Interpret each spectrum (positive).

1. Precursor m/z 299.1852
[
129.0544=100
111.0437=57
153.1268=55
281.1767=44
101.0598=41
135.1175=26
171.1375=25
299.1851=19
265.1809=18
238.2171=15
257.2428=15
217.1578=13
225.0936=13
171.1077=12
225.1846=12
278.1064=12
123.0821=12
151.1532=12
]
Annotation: Ion formula C16H27O5+; adduct and structure open. It comes off at 4.8 min.
Peaks:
- m/z 299.1851 precursor
- m/z 225.1846 C14H25O2+ (loss of C2H2O3)
- m/z 217.1578 C15H21O+ (loss of CH6O4)
- m/z 171.1375 C10H19O2+ (loss of C6H8O3)
- m/z 153.1268 C10H17O+ (loss of C6H10O4)
- m/z 135.1175 C10H15+ (loss of C6H12O5)
- m/z 129.0544 C6H9O3+ (loss of C10H18O2)
- m/z 111.0437 C6H7O2+ (loss of C10H20O3)
- m/z 101.0598 C5H9O2+ (loss of C11H18O3)

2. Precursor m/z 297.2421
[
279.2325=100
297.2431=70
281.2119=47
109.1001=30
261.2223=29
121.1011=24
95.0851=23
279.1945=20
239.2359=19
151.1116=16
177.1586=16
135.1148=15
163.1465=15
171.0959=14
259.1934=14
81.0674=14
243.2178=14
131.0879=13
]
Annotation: Ion formula C18H33O3+; adduct and structure open. It comes off at 5.6 min.
Peaks:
- m/z 297.2431 precursor
- m/z 281.2119 C17H29O3+ (loss of CH4)
- m/z 279.2325 C18H31O2+ (loss of H2O)
- m/z 261.2223 C18H29O+ (loss of 2 H2O)
- m/z 239.2359 C16H31O+ (loss of C2H2O2)
- m/z 151.1116 C10H15O+ (loss of C8H18O2)
- m/z 121.1011 C9H13+ (loss of C9H20O3)
- m/z 95.0851 C7H11+

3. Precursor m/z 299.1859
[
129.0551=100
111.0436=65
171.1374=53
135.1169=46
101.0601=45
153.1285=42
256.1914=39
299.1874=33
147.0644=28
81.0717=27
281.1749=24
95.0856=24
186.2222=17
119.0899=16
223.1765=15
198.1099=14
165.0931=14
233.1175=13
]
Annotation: Ion formula C16H27O5+; adduct and structure open. It comes off at 4.9 min.
Peaks:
- m/z 299.1874 precursor
- m/z 281.1749 C16H25O4+ (loss of H2O)
- m/z 233.1175 C14H17O3+ (loss of C2H10O2)
- m/z 171.1374 C10H19O2+ (loss of C6H8O3)
- m/z 147.0644 C6H11O4+ (loss of C10H16O)
- m/z 135.1169 C10H15+ (loss of C6H12O5)
- m/z 129.0551 C6H9O3+ (loss of C10H18O2)
- m/z 111.0436 C6H7O2+ (loss of C10H20O3)
- m/z 101.0601 C5H9O2+ (loss of C11H18O3)
- m/z 95.0856 C7H11+

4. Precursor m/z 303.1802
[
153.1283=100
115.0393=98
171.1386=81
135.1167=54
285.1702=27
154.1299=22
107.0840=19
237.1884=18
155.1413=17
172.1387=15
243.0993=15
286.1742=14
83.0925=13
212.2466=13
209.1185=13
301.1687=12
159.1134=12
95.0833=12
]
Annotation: Ion formula C15H27O6+; adduct and structure open. It comes off at 4.7 min.
Peaks:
- m/z 285.1702 C15H25O5+ (loss of H2O)
- m/z 209.1185 C12H17O3+ (loss of C3H10O3)
- m/z 171.1386 C10H19O2+ (loss of C5H8O4)
- m/z 153.1283 C10H17O+ (loss of C5H10O5)
- m/z 135.1167 C10H15+ (loss of C5H12O6)
- m/z 115.0393 C5H7O3+ (loss of C10H20O3)

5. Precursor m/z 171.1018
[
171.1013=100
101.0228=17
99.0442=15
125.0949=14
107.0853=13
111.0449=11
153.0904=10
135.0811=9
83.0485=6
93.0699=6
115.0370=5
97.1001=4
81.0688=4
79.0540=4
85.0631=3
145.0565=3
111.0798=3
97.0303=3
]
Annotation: Ion formula C9H15O3+; adduct and structure open. Possibly formed in the source. It comes off at 4.3 min.
Peaks:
- m/z 171.1013 precursor
- m/z 153.0904 C9H13O2+ (loss of H2O)
- m/z 135.0811 C9H11O+ (loss of 2 H2O)
- m/z 111.0798 C7H11O+ (loss of C2H4O2)
- m/z 111.0449 C6H7O2+ (loss of C3H8O)
- m/z 107.0853 C8H11+ (loss of CH2O2 + H2O)
- m/z 101.0228 C4H5O3+ (loss of C5H10)
- m/z 99.0442 C5H7O2+ (loss of C4H8O)
- m/z 97.1001 C7H13+ (loss of C2H2O3)
- m/z 93.0699 C7H9+ (loss of C2H6O3)
- m/z 83.0485 C5H7O+ (loss of C4H8O2)
- m/z 79.0540 C6H7+ (loss of C3H8O3)

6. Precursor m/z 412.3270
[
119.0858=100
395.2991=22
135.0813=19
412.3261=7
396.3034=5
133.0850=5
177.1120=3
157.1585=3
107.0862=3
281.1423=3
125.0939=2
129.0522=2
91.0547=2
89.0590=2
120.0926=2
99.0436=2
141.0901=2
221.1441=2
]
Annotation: Likely formula C20H42O7 ([M+NH4]+, ion C20H46NO7+). Likely class: Organooxygen compounds. It comes off at 5.5 min.
Ranked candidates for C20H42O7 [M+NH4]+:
- CCCCCCCCOCCOCCOCCOCCOCCOCCO 47%
- other 53%
Peaks:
- m/z 412.3261 precursor
- m/z 395.2991 C20H43O7+ (loss of NH3)
- m/z 135.0813 C9H11O+
- m/z 133.0850 C6H13O3+
- m/z 119.0858 C9H11+

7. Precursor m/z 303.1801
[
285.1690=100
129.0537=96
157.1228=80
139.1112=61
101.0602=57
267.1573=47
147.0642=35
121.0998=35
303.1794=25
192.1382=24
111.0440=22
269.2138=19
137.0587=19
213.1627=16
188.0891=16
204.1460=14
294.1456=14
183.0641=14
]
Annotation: Ion formula C15H27O6+; adduct and structure open. It comes off at 4.5 min.
Ranked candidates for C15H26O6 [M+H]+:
- CC(CCC(=O)OC1CC(C(C)(C)C)OC1CO)C(=O)O 16%
- CC(CCCCCCC(=O)O)OC1OC(C)C(O)C=C1O 10%
- CC(CCC(=O)OCC1OC(C(C)(C)C)CC1O)C(=O)O 5%
- other 69%
Peaks:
- m/z 303.1794 precursor
- m/z 285.1690 C15H25O5+ (loss of H2O)
- m/z 157.1228 C9H17O2+ (loss of C6H10O4)
- m/z 147.0642 C6H11O4+ (loss of C9H16O2)
- m/z 139.1112 C9H15O+ (loss of C6H12O5)
- m/z 137.0587 C8H9O2+ (loss of C7H18O4)
- m/z 129.0537 C6H9O3+ (loss of C9H18O3)
- m/z 111.0440 C6H7O2+ (loss of C9H20O4)
- m/z 101.0602 C5H9O2+

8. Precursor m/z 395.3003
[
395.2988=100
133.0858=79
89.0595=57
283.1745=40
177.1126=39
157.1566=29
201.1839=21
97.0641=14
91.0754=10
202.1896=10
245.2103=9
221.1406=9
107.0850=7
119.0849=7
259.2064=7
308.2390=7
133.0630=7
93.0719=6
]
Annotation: Likely formula C20H42O7 ([M+H]+, ion C20H43O7+). Likely class: Organooxygen compounds. It comes off at 5.5 min.
Ranked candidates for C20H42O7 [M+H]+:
- CCCCCCCCOCCOCCOCCOCCOCCOCCO 27%
- other 73%
Peaks:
- m/z 395.2988 precursor
- m/z 283.1745 C12H27O7+ (loss of C8H16)
- m/z 245.2103 C14H29O3+ (loss of C6H14O4)
- m/z 201.1839 C12H25O2+ (loss of C8H18O5)
- m/z 177.1126 C8H17O4+
- m/z 133.0858 C6H13O3+
- m/z 119.0849 C9H11+
- m/z 107.0850 C8H11+
- m/z 97.0641 C6H9O+
- m/z 91.0754 C4H11O2+
- m/z 89.0595 C4H9O2+

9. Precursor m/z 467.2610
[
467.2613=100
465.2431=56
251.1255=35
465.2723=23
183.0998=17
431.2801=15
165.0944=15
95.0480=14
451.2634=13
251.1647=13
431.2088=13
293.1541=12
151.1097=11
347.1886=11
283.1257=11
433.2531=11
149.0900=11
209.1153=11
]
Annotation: Unknown. It comes off at 4.3 min.

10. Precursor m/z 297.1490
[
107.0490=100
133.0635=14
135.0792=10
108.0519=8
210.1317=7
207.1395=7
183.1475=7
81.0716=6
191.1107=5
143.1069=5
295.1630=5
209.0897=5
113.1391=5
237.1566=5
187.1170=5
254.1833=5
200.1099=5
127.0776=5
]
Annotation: Ion formula C19H21O3+; adduct and structure open. It comes off at 4.7 min.
Ranked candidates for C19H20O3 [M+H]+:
- Platyphyllenone, O=C(C=CCCc1ccc(O)cc1)CCc1ccc(O)cc1 20%
- other 80%
Peaks:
- m/z 143.1069 C8H15O2+ (loss of C11H6O)
- m/z 107.0490 C7H7O+ (loss of C12H14O2)

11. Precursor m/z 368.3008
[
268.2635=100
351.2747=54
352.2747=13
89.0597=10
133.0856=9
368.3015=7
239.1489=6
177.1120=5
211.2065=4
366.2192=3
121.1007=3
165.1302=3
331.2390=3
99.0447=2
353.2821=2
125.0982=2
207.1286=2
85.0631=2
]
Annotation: Ion formula C18H42NO6+; adduct and structure open. Likely class: Organooxygen compounds. It comes off at 5.5 min.
Peaks:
- m/z 368.3015 precursor
- m/z 351.2747 C18H39O6+ (loss of NH3)
- m/z 268.2635 C17H34NO+ (loss of CH8O5)
- m/z 239.1489 C10H23O6+ (loss of C8H19N)
- m/z 177.1120 C8H17O4+ (loss of C10H25NO2)
- m/z 133.0856 C6H13O3+
- m/z 89.0597 C4H9O2+

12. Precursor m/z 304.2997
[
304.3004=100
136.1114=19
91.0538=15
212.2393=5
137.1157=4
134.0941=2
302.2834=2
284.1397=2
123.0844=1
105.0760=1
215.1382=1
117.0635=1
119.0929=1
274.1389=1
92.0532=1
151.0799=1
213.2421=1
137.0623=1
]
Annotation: Ion formula C21H38N+; adduct and structure open. It comes off at 5.8 min.
Peaks:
- m/z 304.3004 precursor
- m/z 136.1114 C9H14N+ (loss of C12H24)
- m/z 91.0538 C7H7+

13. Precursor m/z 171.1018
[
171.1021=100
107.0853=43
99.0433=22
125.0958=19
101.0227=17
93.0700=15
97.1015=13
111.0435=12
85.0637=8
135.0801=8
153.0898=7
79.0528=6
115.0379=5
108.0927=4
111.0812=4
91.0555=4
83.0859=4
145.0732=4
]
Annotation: Ion formula C9H15O3+; adduct and structure open. Possibly formed in the source. It comes off at 4.3 min.
Peaks:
- m/z 171.1021 precursor
- m/z 135.0801 C9H11O+ (loss of 2 H2O)
- m/z 125.0958 C8H13O+ (loss of CH2O2)
- m/z 115.0379 C5H7O3+ (loss of C4H8)
- m/z 111.0812 C7H11O+ (loss of C2H4O2)
- m/z 111.0435 C6H7O2+ (loss of C3H8O)
- m/z 107.0853 C8H11+ (loss of CH2O2 + H2O)
- m/z 101.0227 C4H5O3+ (loss of C5H10)
- m/z 99.0433 C5H7O2+ (loss of C4H8O)
- m/z 97.1015 C7H13+ (loss of C2H2O3)
- m/z 93.0700 C7H9+ (loss of C2H6O3)
- m/z 83.0859 C6H11+ (loss of C3H4O3)

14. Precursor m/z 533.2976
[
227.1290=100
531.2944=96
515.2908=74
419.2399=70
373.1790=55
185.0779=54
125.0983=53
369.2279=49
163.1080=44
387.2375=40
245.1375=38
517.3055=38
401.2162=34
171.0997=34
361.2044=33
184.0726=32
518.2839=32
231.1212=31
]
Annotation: Unassigned. It comes off at 4.9 min.

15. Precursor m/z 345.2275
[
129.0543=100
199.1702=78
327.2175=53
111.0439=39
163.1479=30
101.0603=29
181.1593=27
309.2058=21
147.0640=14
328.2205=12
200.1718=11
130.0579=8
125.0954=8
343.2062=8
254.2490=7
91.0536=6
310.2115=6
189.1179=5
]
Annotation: Likely formula C18H32O6 ([M+H]+, ion C18H33O6+). It comes off at 5.5 min.
Ranked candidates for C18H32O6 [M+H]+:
- O=C(O)CCCCCCCCCCCOC(=O)CCCCC(=O)O (in silico) 12%
- other 88%
Peaks:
- m/z 327.2175 C18H31O5+ (loss of H2O)
- m/z 309.2058 C18H29O4+ (loss of 2 H2O)
- m/z 199.1702 C12H23O2+ (loss of C6H10O4)
- m/z 181.1593 C12H21O+ (loss of C6H12O5)
- m/z 163.1479 C12H19+ (loss of C6H14O6)
- m/z 129.0543 C6H9O3+
- m/z 125.0954 C8H13O+
- m/z 111.0439 C6H7O2+
- m/z 101.0603 C5H9O2+
- m/z 91.0536 C7H7+

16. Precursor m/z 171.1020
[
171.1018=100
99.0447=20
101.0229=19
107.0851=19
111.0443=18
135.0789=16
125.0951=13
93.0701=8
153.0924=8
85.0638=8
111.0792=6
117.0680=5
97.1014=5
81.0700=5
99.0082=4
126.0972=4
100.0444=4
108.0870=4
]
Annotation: Ion formula C9H15O3+; adduct and structure open. Possibly formed in the source. It comes off at 4.3 min.
Peaks:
- m/z 171.1018 precursor
- m/z 125.0951 C8H13O+ (loss of CH2O2)
- m/z 111.0443 C6H7O2+ (loss of C3H8O)
- m/z 107.0851 C8H11+ (loss of CH2O2 + H2O)
- m/z 101.0229 C4H5O3+ (loss of C5H10)
- m/z 99.0447 C5H7O2+ (loss of C4H8O)
- m/z 99.0082 C4H3O3+ (loss of C5H12)
- m/z 97.1014 C7H13+ (loss of C2H2O3)
- m/z 93.0701 C7H9+ (loss of C2H6O3)
- m/z 85.0638 C5H9O+ (loss of C4H6O2)
- m/z 81.0700 C6H9+ (loss of C3H6O3)

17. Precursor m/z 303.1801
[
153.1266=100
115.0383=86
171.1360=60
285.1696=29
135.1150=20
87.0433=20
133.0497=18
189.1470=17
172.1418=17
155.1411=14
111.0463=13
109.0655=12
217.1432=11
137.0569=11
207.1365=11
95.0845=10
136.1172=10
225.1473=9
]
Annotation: Ion formula C15H27O6+; adduct and structure open. It comes off at 4.7 min.
Peaks:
- m/z 285.1696 C15H25O5+ (loss of H2O)
- m/z 225.1473 C13H21O3+ (loss of C2H6O3)
- m/z 217.1432 C11H21O4+ (loss of C4H6O2)
- m/z 153.1266 C10H17O+ (loss of C5H10O5)
- m/z 133.0497 C5H9O4+ (loss of C10H18O2)
- m/z 115.0383 C5H7O3+ (loss of C10H20O3)
- m/z 109.0655 C7H9O+ (loss of C8H18O5)
- m/z 95.0845 C7H11+
- m/z 87.0433 C4H7O2+

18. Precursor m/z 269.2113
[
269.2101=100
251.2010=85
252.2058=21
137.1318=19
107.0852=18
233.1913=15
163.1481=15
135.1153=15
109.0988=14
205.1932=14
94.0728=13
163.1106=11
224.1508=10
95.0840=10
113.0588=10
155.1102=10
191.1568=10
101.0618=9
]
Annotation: Ion formula C16H29O3+; adduct and structure open. It comes off at 4.9 min.
Peaks:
- m/z 269.2101 precursor
- m/z 251.2010 C16H27O2+ (loss of H2O)
- m/z 233.1913 C16H25O+ (loss of 2 H2O)
- m/z 163.1481 C12H19+ (loss of C4H10O3)
- m/z 137.1318 C10H17+ (loss of C6H12O3)
- m/z 113.0588 C6H9O2+ (loss of C10H20O)
- m/z 107.0852 C8H11+ (loss of C8H18O3)

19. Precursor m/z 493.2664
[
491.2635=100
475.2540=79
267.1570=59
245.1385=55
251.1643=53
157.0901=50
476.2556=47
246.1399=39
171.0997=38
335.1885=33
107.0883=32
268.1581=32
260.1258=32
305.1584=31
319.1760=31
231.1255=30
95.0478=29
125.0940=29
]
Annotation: Not annotated. It comes off at 4.3 min.

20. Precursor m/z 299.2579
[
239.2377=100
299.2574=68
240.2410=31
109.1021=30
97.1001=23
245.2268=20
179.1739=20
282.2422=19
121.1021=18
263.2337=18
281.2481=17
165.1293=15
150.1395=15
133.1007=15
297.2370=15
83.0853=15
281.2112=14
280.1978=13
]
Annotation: Ion formula C18H35O3+; adduct and structure open. It comes off at 5.9 min.
Ranked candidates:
- FA 18:1+1O, CCCCCCCCC1OC1CCCCCCCC(=O)O as [M+H]+ 24%
- 9,10-Dihydroxystearic acid, CCCCCCCCC(O)C(O)CCCCCCCC(=O)O as [M+H-H2O]+ 3%
- other 73%
Peaks:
- m/z 299.2574 precursor
- m/z 281.2481 C18H33O2+ (loss of H2O)
- m/z 245.2268 C18H29+ (loss of 3 H2O)
- m/z 239.2377 C16H31O+ (loss of C2H4O2)
- m/z 133.1007 C10H13+ (loss of C8H22O3)
- m/z 121.1021 C9H13+ (loss of C9H22O3)
- m/z 109.1021 C8H13+ (loss of C10H22O3)
- m/z 83.0853 C6H11+

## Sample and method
Listed for the study as a whole: Homo sapiens, environmental samples
Instrument: maXis
Preparation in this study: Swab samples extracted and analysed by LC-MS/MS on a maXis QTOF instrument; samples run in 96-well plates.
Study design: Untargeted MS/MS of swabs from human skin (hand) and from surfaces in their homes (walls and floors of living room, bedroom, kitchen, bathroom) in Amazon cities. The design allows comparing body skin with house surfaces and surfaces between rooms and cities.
Sample metadata: material: house wall surface
Title: Amazon skin and environmental samples
